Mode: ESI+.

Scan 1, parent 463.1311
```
* 299.0620 , 100 "C16H13NO3S+•"
* 225.0432 , 71
* 223.0640 , 65
* 281.0513 , 21 "C16H11NO2S+•"
* 355.0704 , 19 "C19H10F3N2O2+"
* 285.0100 , 18
* 167.0557 , 17
* 91.0580 , 16 "C4H11S+"
* 149.0452 , 14
* 227.0225 , 14
* 283.0307 , 13 "C15H9NO3S+•"
* 297.0828 , 6 "C20H10FN2+"
* 359.0292 , 5
* 266.9992 , 4
* 268.9785 , 3
* 209.0122 , 2
* 169.0350 , 2
* 229.0018 , 1
```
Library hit: C1(C(=O)O)Cc2cccc(S(=O)(=O)N3C(C)CN(c4ccc(OC(F)(F)F)cc4)CC3C)c2C1; C23H25F3N2O5S; [M+H-2H2O]+. It comes off at 470 s.

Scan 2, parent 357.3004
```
* 339.2897 , 100 "C21H39O3+ (loss of H2O)"
* 121.1016 , 99 "C9H13+"
* 135.1171 , 88 "C10H15+"
* 95.0862 , 87 "C7H11+"
* 265.2530 , 84 "C18H33O+ (loss of C3H8O3)"
* 81.0706 , 83 "C6H9+"
* 247.2424 , 81 "C18H31+"
* 83.0863 , 66 "C6H11+"
* 109.1018 , 63 "C8H13+"
* 97.1019 , 61 "C7H13+"
* 149.1328 , 48 "C11H17+"
* 107.0862 , 41 "C8H11+"
* 93.0705 , 35 "C7H9+"
* 123.1172 , 23 "C9H15+"
* 79.0550 , 17
* 111.1174 , 17 "C8H15+"
* 97.0657 , 16 "C6H9O+"
* 111.0811 , 15 "C7H11O+"
```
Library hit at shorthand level: MG 18:1 | C21H40O4 | [M+H]+. It comes off at 502 s.

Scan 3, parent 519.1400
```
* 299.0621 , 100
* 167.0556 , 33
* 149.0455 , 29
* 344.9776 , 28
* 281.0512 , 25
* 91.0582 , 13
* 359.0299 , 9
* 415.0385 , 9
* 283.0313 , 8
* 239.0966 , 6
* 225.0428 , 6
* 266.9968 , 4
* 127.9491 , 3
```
No confident match or formula. It comes off at 541 s.

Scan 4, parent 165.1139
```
* 148.0872 , 100 "C8H10N3+ (loss of NH3)"
* 165.1138 , 86 "C8H13N4+ precursor"
* 107.0610 , 75 "C6H7N2+ (loss of C2H6N2)"
* 83.0611 , 67 "C4H7N2+ (loss of C4H6N2)"
* 124.0873 , 49 "C6H10N3+ (loss of C2H3N)"
* 123.0922 , 2
* 111.0916 , 1
* 123.0667 , 1
* 122.0720 , 1
* 150.1877 , 1
* 97.9050 , 1
* 89.0406 , 1
```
The ion is C8H13N4+. It comes off at 548 s.

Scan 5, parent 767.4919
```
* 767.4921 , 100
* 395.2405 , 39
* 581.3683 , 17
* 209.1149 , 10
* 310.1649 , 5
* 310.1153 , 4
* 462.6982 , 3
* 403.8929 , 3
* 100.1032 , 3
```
Not annotated. It comes off at 551 s.

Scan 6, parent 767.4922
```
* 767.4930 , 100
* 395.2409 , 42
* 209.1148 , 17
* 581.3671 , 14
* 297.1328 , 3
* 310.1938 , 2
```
Unknown. It comes off at 577 s.

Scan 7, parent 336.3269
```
* 95.0862 , 100 "C7H11+"
* 319.2997 , 88 "C22H39O+ (loss of NH3)"
* 81.0707 , 76 "C6H9+"
* 109.1017 , 53 "C8H13+"
* 83.0862 , 45 "C6H11+"
* 97.1018 , 43 "C7H13+"
* 121.1016 , 38 "C9H13+"
* 90.9773 , 30
* 301.2898 , 29 "C22H37+ (loss of H2O + NH3)"
* 135.1171 , 29 "C10H15+"
* 336.3266 , 28 "C22H42NO+ precursor"
* 123.1174 , 27 "C9H15+"
* 107.0863 , 20 "C8H11+"
* 158.9645 , 20
* 111.1173 , 18 "C8H15+"
* 133.1015 , 18 "C10H13+"
* 93.0706 , 17 "C7H9+"
* 149.1332 , 17 "C11H17+"
```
Likely formula C22H41NO ([M+H]+, ion C22H42NO+). It comes off at 581 s.

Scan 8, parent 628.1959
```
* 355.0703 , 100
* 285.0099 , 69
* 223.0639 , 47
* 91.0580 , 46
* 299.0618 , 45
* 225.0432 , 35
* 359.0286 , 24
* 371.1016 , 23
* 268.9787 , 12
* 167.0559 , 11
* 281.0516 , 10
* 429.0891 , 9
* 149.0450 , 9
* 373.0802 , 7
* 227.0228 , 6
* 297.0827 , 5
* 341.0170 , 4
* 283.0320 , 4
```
No confident match or formula. It comes off at 599 s.

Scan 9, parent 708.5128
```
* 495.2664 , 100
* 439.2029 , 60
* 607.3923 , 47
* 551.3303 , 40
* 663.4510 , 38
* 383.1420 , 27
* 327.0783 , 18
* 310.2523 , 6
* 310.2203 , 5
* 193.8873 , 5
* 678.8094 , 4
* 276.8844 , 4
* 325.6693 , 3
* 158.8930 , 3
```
Unassigned. It comes off at 614 s.

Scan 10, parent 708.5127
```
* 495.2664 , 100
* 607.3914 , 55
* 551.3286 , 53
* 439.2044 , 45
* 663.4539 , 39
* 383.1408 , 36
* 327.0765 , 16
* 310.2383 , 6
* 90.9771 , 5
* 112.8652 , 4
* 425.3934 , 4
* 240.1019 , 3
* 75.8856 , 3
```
Unknown. It comes off at 619 s.

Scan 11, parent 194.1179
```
* 194.1179 , 100 "C11H16NO2+ precursor"
* 135.0444 , 66 "C8H7O2+ (loss of C3H9N)"
* 136.0871 , 13
* 153.1136 , 13
* 111.0921 , 9
* 112.0874 , 8
* 110.0719 , 8
* 151.0974 , 6
* 107.0497 , 6 "C7H7O+ (loss of C4H9NO)"
* 177.1134 , 5
* 152.0819 , 4
* 153.0767 , 4
* 152.1182 , 4
* 109.0763 , 4
* 95.0610 , 3
* 125.0825 , 3
* 124.0872 , 2
* 97.0763 , 2
```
The ion is C11H16NO2+. It comes off at 622 s.

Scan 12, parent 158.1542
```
* 158.1542 , 100 "C9H20NO+ precursor"
* 102.0919 , 37 "C5H12NO+ (loss of C4H8)"
* 87.0560 , 26
* 100.0763 , 5 "C5H10NO+ (loss of C4H10)"
* 98.0718 , 3
* 99.0558 , 2
* 141.1025 , 2
* 140.1187 , 2
* 99.0922 , 2
* 140.0818 , 2
* 116.0818 , 2
* 116.1075 , 2 "C6H14NO+ (loss of C3H6)"
* 115.0867 , 1
* 87.0922 , 1
```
Likely formula C9H19NO ([M+H]+, ion C9H20NO+). It comes off at 625 s.

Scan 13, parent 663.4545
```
* 495.2667 , 100 "C30H40O4P+"
* 551.3301 , 49 "C34H48O4P+"
* 439.2030 , 49
* 383.1412 , 43 "C22H24O4P+"
* 607.3915 , 30 "C38H56O4P+ (loss of C4H8)"
* 327.0777 , 26
* 663.4552 , 8 "C42H64O4P+ precursor"
* 383.0928 , 3
* 80.1088 , 3
* 310.2529 , 3
* 341.3931 , 2
* 575.7966 , 2
* 581.9183 , 2
* 173.9335 , 2
* 323.8484 , 2
```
Tris(2,4-di-tert-butylphenyl)phosphate, C42H63O4P, [M+H]+, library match (level 2). SMILES CC(C)(C)c1ccc(OP(=O)(Oc2ccc(C(C)(C)C)cc2C(C)(C)C)Oc2ccc(C(C)(C)C)cc2C(C)(C)C)c(C(C)(C)C)c1. It comes off at 625 s.

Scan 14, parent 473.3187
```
* 361.1932 , 100 "C21H30O3P+"
* 305.1304 , 47 "C17H22O3P+"
* 249.0678 , 31 "C13H14O3P+"
* 417.2559 , 30 "C25H38O3P+ (loss of C4H8)"
* 473.3185 , 5 "C29H46O3P+ precursor"
* 200.9527 , 1
```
Likely formula C29H45O3P ([M+H]+, ion C29H46O3P+). Class: Benzene and substituted derivatives. It comes off at 627 s.
Ranked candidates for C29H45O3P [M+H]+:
  CC(C)(C)c1ccc(OP(C)(=O)Oc2ccc(C(C)(C)C)cc2C(C)(C)C)c(C(C)(C)C)c1, p=0.25
  bis(2,4-ditert-butylphenyl) methyl phosphite, COP(Oc1ccc(C(C)(C)C)cc1C(C)(C)C)Oc1ccc(C(C)(C)C)cc1C(C)(C)C, p=0.14
  Cc1cc(C(C)(C)C)c(OP(O)Oc2ccc(C(C)(C)C)cc2C(C)(C)C)c(C(C)(C)C)c1, p=0.11
  none of these, p=0.50

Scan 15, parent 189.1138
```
* 189.1139 , 100 "C10H13N4+ precursor"
* 148.0872 , 46 "C8H10N3+ (loss of C2H3N)"
* 107.0610 , 23 "C6H7N2+ (loss of C4H6N2)"
* 172.0871 , 13 "C10H10N3+ (loss of NH3)"
* 106.9053 , 3
* 118.9496 , 3
* 149.0946 , 2
* 119.9575 , 2
* 172.0734 , 2
* 121.9730 , 2
* 120.9651 , 2
* 149.0705 , 2
* 121.0767 , 2
* 143.9809 , 2
* 147.0669 , 2
* 110.0845 , 1
* 147.9319 , 1
* 148.0490 , 1
```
The ion is C10H13N4+. It comes off at 629 s.

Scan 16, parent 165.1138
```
* 165.1138 , 100 "C8H13N4+ precursor"
* 83.0611 , 65 "C4H7N2+ (loss of C4H6N2)"
* 148.0872 , 55 "C8H10N3+ (loss of NH3)"
* 124.0873 , 55 "C6H10N3+ (loss of C2H3N)"
* 122.0717 , 23 "C6H8N3+ (loss of C2H5N)"
* 107.0610 , 21 "C6H7N2+ (loss of C2H6N2)"
* 97.0767 , 11 "C5H9N2+ (loss of C3H4N2)"
* 81.0455 , 10 "C4H5N2+ (loss of C4H8N2)"
* 123.0920 , 10 "C7H11N2+ (loss of CH2N2)"
* 125.0952 , 8
* 138.1029 , 8 "C7H12N3+ (loss of HCN)"
* 98.0720 , 7 "C4H8N3+ (loss of C4H5N)"
* 123.0668 , 7 "C5H7N4+ (loss of C3H6)"
* 123.0800 , 7 "C6H9N3+•"
* 111.0921 , 5 "C6H11N2+ (loss of C2H2N2)"
* 82.0659 , 5 "C5H8N+ (loss of C3H5N3)"
* 110.0718 , 5 "C5H8N3+ (loss of C3H5N)"
* 111.0799 , 5
```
The ion is C8H13N4+. It comes off at 640 s.

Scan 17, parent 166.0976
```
* 124.0873 , 100 "C6H10N3+ (loss of C2H2O)"
* 166.0976 , 34 "C8H12N3O+ precursor"
* 125.0825 , 14
* 125.0714 , 10 "C6H9N2O+ (loss of C2H3N)"
* 83.0611 , 6 "C4H7N2+ (loss of C4H5NO)"
* 123.0920 , 5 "C7H11N2+ (loss of HNCO)"
* 107.0609 , 4 "C6H7N2+ (loss of C2H5NO)"
* 149.0711 , 4
* 148.0874 , 3
* 149.1076 , 3
* 149.0824 , 3
* 125.0909 , 2
* 111.0922 , 2
* 84.0817 , 2
* 97.0767 , 2
* 125.1074 , 2
* 149.0912 , 2
* 109.0764 , 2
```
Likely formula C8H11N3O ([M+H]+, ion C8H12N3O+). It comes off at 641 s.
Ranked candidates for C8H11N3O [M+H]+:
  N-(2,5-dimethylpyrimidin-4-yl)acetamide, CC(=O)Nc1nc(C)ncc1C (in silico), p=0.09
  CC(=O)Nc1cnc(C)nc1C (in silico), p=0.04
  CC(=O)Nc1nc(C)cnc1C (in silico), p=0.04
  none of these, p=0.83

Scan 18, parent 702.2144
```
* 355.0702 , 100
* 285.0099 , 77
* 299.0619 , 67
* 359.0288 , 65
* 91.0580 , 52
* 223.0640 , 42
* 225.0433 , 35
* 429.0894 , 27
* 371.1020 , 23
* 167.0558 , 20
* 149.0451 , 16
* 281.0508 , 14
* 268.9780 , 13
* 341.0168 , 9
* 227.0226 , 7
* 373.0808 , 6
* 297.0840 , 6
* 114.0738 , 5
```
Unknown. It comes off at 645 s.

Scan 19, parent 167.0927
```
* 125.0826 , 100 "C5H9N4+ (loss of C2H2O)"
* 150.1028 , 18
* 109.0766 , 13 "C6H9N2+ (loss of CH2N2O)"
* 167.0926 , 12 "C7H11N4O+ precursor"
* 124.0874 , 9 "C6H10N3+ (loss of HNCO)"
* 126.1029 , 6
* 111.0922 , 4 "C6H11N2+ (loss of CN2O)"
* 110.0843 , 3
* 83.0611 , 3
* 85.0768 , 3
* 82.0658 , 3
* 112.0875 , 3
* 97.0766 , 3
* 84.0815 , 3
* 98.0718 , 3
* 138.1029 , 2
* 110.0719 , 2
* 126.0665 , 2
```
The ion is C7H11N4O+. Class: Organonitrogen compounds. It comes off at 646 s.

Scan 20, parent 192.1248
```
* 192.1248 , 100 "C9H14N5+ precursor"
* 151.0980 , 59 "C7H11N4+ (loss of C2H3N)"
* 110.0718 , 48 "C5H8N3+ (loss of C4H6N2)"
* 175.0982 , 34 "C9H11N4+ (loss of NH3)"
* 150.1029 , 32 "C8H12N3+ (loss of CH2N2)"
* 149.0823 , 30 "C7H9N4+ (loss of C2H5N)"
* 109.0765 , 29 "C6H9N2+ (loss of C3H5N3)"
* 112.0874 , 27 "C5H10N3+ (loss of C4H4N2)"
* 111.0796 , 22
* 124.0874 , 20 "C6H10N3+ (loss of C3H4N2)"
* 134.0718 , 18 "C7H8N3+ (loss of C2H6N2)"
* 152.1058 , 16 "C7H12N4+•"
* 122.0718 , 13 "C6H8N3+ (loss of C3H6N2)"
* 108.0563 , 12 "C5H6N3+ (loss of C4H8N2)"
* 165.1135 , 11 "C8H13N4+ (loss of HCN)"
* 83.0611 , 11 "C4H7N2+"
* 138.1032 , 10 "C7H12N3+ (loss of C2H2N2)"
* 81.0455 , 10 "C4H5N2+"
```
The ion is C9H14N5+. It comes off at 652 s.

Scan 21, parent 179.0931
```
* 137.0824 , 100 "C6H9N4+ (loss of C2H2O)"
* 95.0610 , 30 "C5H7N2+ (loss of C3H4N2O)"
* 179.0933 , 23 "C8H11N4O+ precursor"
* 138.1028 , 19
* 162.1027 , 15
* 136.0872 , 14 "C7H10N3+ (loss of HNCO)"
* 97.0766 , 14 "C5H9N2+ (loss of C3H2N2O)"
* 110.0719 , 9 "C5H8N3+ (loss of C3H3NO)"
* 111.0922 , 8 "C6H11N2+ (loss of C2N2O)"
* 120.0561 , 8 "C6H6N3+ (loss of C2H5NO)"
* 121.0767 , 7 "C7H9N2+ (loss of CH2N2O)"
* 138.0667 , 6 "C6H8N3O+ (loss of C2H3N)"
* 137.1059 , 6
* 109.0764 , 6 "C6H9N2+ (loss of C2H2N2O)"
* 124.0873 , 6 "C6H10N3+ (loss of C2HNO)"
* 83.0611 , 5 "C4H7N2+ (loss of C4H4N2O)"
* 96.0564 , 5 "C4H6N3+ (loss of C4H5NO)"
* 122.0717 , 5 "C6H8N3+ (loss of C2H3NO)"
```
The ion is C8H11N4O+. It comes off at 653 s.

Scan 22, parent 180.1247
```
* 180.1247 , 100 "C8H14N5+ precursor"
* 139.0978 , 59 "C6H11N4+ (loss of C2H3N)"
* 138.1026 , 41 "C7H12N3+ (loss of CH2N2)"
* 97.0767 , 39 "C5H9N2+ (loss of C3H5N3)"
* 112.0874 , 38 "C5H10N3+ (loss of C3H4N2)"
* 137.0822 , 25 "C6H9N4+ (loss of C2H5N)"
* 122.0717 , 22 "C6H8N3+ (loss of C2H6N2)"
* 163.0974 , 22
* 95.0608 , 15 "C5H7N2+ (loss of C3H7N3)"
* 138.0865 , 14
* 134.0715 , 14 "C7H8N3+ (loss of CH6N2)"
* 153.1134 , 14 "C7H13N4+ (loss of HCN)"
* 110.0720 , 13 "C5H8N3+ (loss of C3H6N2)"
* 111.0922 , 12 "C6H11N2+ (loss of C2H3N3)"
* 136.0873 , 11 "C7H10N3+ (loss of CH4N2)"
* 137.1076 , 10
* 121.0761 , 9 "C7H9N2+ (loss of CH5N3)"
* 113.9641 , 9
```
The ion is C8H14N5+. It comes off at 657 s.

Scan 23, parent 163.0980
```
* 163.0980 , 100 "C8H11N4+ precursor"
* 122.0717 , 78 "C6H8N3+ (loss of C2H3N)"
* 136.0872 , 37 "C7H10N3+ (loss of HCN)"
* 81.0455 , 25 "C4H5N2+ (loss of C4H6N2)"
* 123.0795 , 21 "C6H9N3+•"
* 82.0533 , 19
* 95.0610 , 14 "C5H7N2+ (loss of C3H4N2)"
* 97.0766 , 13 "C5H9N2+ (loss of C3H2N2)"
* 121.0764 , 6 "C7H9N2+ (loss of CH2N2)"
* 140.0821 , 6
* 146.0714 , 6 "C8H8N3+ (loss of NH3)"
* 120.0561 , 4 "C6H6N3+ (loss of C2H5N)"
* 110.0718 , 3 "C5H8N3+ (loss of C3H3N)"
* 105.0453 , 3
* 83.0610 , 3
* 107.0609 , 2
* 109.0768 , 2
* 119.0610 , 1
```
The ion is C8H11N4+. It comes off at 661 s.

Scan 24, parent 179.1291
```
* 137.0824 , 100 "C6H9N4+ (loss of C3H6)"
* 179.1293 , 68 "C9H15N4+ precursor"
* 95.0610 , 34 "C5H7N2+ (loss of C4H8N2)"
* 138.1028 , 31 "C7H12N3+ (loss of C2H3N)"
* 162.1028 , 25 "C9H12N3+ (loss of NH3)"
* 136.0873 , 20 "C7H10N3+ (loss of C2H5N)"
* 97.0767 , 19 "C5H9N2+ (loss of C4H6N2)"
* 121.0765 , 13 "C7H9N2+ (loss of C2H6N2)"
* 110.0718 , 12 "C5H8N3+ (loss of C4H7N)"
* 111.0921 , 11 "C6H11N2+ (loss of C3H4N2)"
* 109.0766 , 9 "C6H9N2+ (loss of C3H6N2)"
* 120.0562 , 8 "C6H6N3+ (loss of C3H9N)"
* 138.0668 , 8
* 124.0873 , 7 "C6H10N3+ (loss of C3H5N)"
* 137.1061 , 7
* 139.1107 , 7
* 83.0611 , 7 "C4H7N2+ (loss of C5H8N2)"
* 161.0827 , 7
```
The ion is C9H15N4+. It comes off at 663 s.

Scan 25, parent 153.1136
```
* 112.0875 , 100 "C5H10N3+ (loss of C2H3N)"
* 153.1136 , 82 "C7H13N4+ precursor"
* 136.0872 , 42 "C7H10N3+ (loss of NH3)"
* 110.0719 , 34 "C5H8N3+ (loss of C2H5N)"
* 111.0921 , 28 "C6H11N2+ (loss of CH2N2)"
* 95.0610 , 26 "C5H7N2+ (loss of C2H6N2)"
* 111.0798 , 25
* 85.0767 , 15 "C4H9N2+ (loss of C3H4N2)"
* 109.0766 , 11 "C6H9N2+ (loss of CH4N2)"
* 126.1031 , 6 "C6H12N3+ (loss of HCN)"
* 83.0610 , 5 "C4H7N2+ (loss of C3H6N2)"
* 97.0767 , 4 "C5H9N2+ (loss of C2H4N2)"
* 111.0681 , 4
* 98.0720 , 3
* 89.0027 , 3
* 113.0952 , 3
* 96.0563 , 3
* 84.0563 , 2
```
The ion is C7H13N4+. It comes off at 664 s.

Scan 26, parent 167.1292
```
* 125.0826 , 100 "C5H9N4+ (loss of C3H6)"
* 150.1028 , 21 "C8H12N3+ (loss of NH3)"
* 167.1293 , 20 "C8H15N4+ precursor"
* 109.0766 , 13 "C6H9N2+ (loss of C2H6N2)"
* 124.0874 , 7 "C6H10N3+ (loss of C2H5N)"
* 126.1029 , 6 "C6H12N3+ (loss of C2H3N)"
* 110.0843 , 5
* 111.0922 , 4 "C6H11N2+ (loss of C2H4N2)"
* 83.0611 , 4
* 97.0767 , 3
* 112.0876 , 3
* 84.0815 , 3
* 82.0658 , 3
* 85.0767 , 3
* 98.0719 , 3
* 110.0721 , 3
* 123.0920 , 2
* 138.1030 , 2
```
The ion is C8H15N4+. It comes off at 667 s.

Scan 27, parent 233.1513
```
* 233.1519 , 100 "C11H17N6+ precursor"
* 151.0978 , 35 "C7H11N4+ (loss of C4H6N2)"
* 216.1249 , 32 "C11H14N5+ (loss of NH3)"
* 192.1239 , 30
* 150.1031 , 30 "C8H12N3+ (loss of C3H5N3)"
* 112.0877 , 27 "C5H10N3+"
* 124.0876 , 27 "C6H10N3+"
* 110.0720 , 27 "C5H8N3+"
* 175.0973 , 26
* 190.1084 , 23
* 122.0717 , 20 "C6H8N3+"
* 149.0827 , 20 "C7H9N4+ (loss of C4H8N2)"
* 109.0767 , 18 "C6H9N2+"
* 136.0875 , 17 "C7H10N3+ (loss of C4H7N3)"
* 206.1408 , 16 "C10H16N5+ (loss of HCN)"
* 98.0719 , 16 "C4H8N3+"
* 148.0875 , 15 "C8H10N3+ (loss of C3H7N3)"
* 83.0612 , 14 "C4H7N2+"
```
The ion is C11H17N6+. This ion alone may not settle the call. It comes off at 667 s.

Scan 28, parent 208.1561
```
* 208.1562 , 100 "C10H18N5+ precursor"
* 150.1028 , 67 "C8H12N3+ (loss of C2H6N2)"
* 191.1292 , 61 "C10H15N4+ (loss of NH3)"
* 166.1094 , 47 "C7H12N5+ (loss of C3H6)"
* 165.1137 , 46 "C8H13N4+ (loss of C2H5N)"
* 97.0768 , 39 "C5H9N2+"
* 112.0874 , 39 "C5H10N3+ (loss of C5H8N2)"
* 111.0922 , 36 "C6H11N2+ (loss of C4H7N3)"
* 124.0872 , 35 "C6H10N3+ (loss of C4H8N2)"
* 109.0767 , 32 "C6H9N2+ (loss of C4H9N3)"
* 149.0826 , 28 "C7H9N4+ (loss of C3H9N)"
* 123.0924 , 27 "C7H11N2+ (loss of C3H7N3)"
* 126.1029 , 24 "C6H12N3+ (loss of C4H6N2)"
* 83.0610 , 22 "C4H7N2+"
* 167.1296 , 22 "C8H15N4+ (loss of C2H3N)"
* 110.0719 , 20 "C5H8N3+ (loss of C5H10N2)"
* 137.0824 , 18 "C6H9N4+ (loss of C4H9N)"
* 98.0720 , 18 "C4H8N3+"
```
The ion is C10H18N5+. It comes off at 668 s.

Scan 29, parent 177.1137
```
* 177.1136 , 100 "C9H13N4+ precursor"
* 136.0878 , 45 "C7H10N3+ (loss of C2H3N)"
* 95.0612 , 27 "C5H7N2+ (loss of C4H6N2)"
* 135.0764 , 17
* 134.0715 , 17 "C7H8N3+ (loss of C2H5N)"
* 122.0717 , 17 "C6H8N3+ (loss of C3H5N)"
* 109.0768 , 16 "C6H9N2+ (loss of C3H4N2)"
* 160.0873 , 16 "C9H10N3+ (loss of NH3)"
* 137.0950 , 16 "C7H11N3+•"
* 150.1030 , 14 "C8H12N3+ (loss of HCN)"
* 97.0767 , 11 "C5H9N2+ (loss of C4H4N2)"
* 81.0455 , 7 "C4H5N2+ (loss of C5H8N2)"
* 96.0692 , 6
* 111.0921 , 6 "C6H11N2+ (loss of C3H2N2)"
* 82.0533 , 6
* 119.0609 , 6 "C7H7N2+ (loss of C2H6N2)"
* 83.0611 , 6 "C4H7N2+ (loss of C5H6N2)"
* 135.0668 , 5 "C6H7N4+ (loss of C3H6)"
```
The ion is C9H13N4+. It comes off at 670 s.

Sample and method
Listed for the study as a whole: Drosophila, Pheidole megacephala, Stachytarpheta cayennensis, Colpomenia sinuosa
MS platform: Q Exactive
Extract: methanol-water (7:3)
Latitude and longitude as deposited: 21.63 N, 158.04 W
Method: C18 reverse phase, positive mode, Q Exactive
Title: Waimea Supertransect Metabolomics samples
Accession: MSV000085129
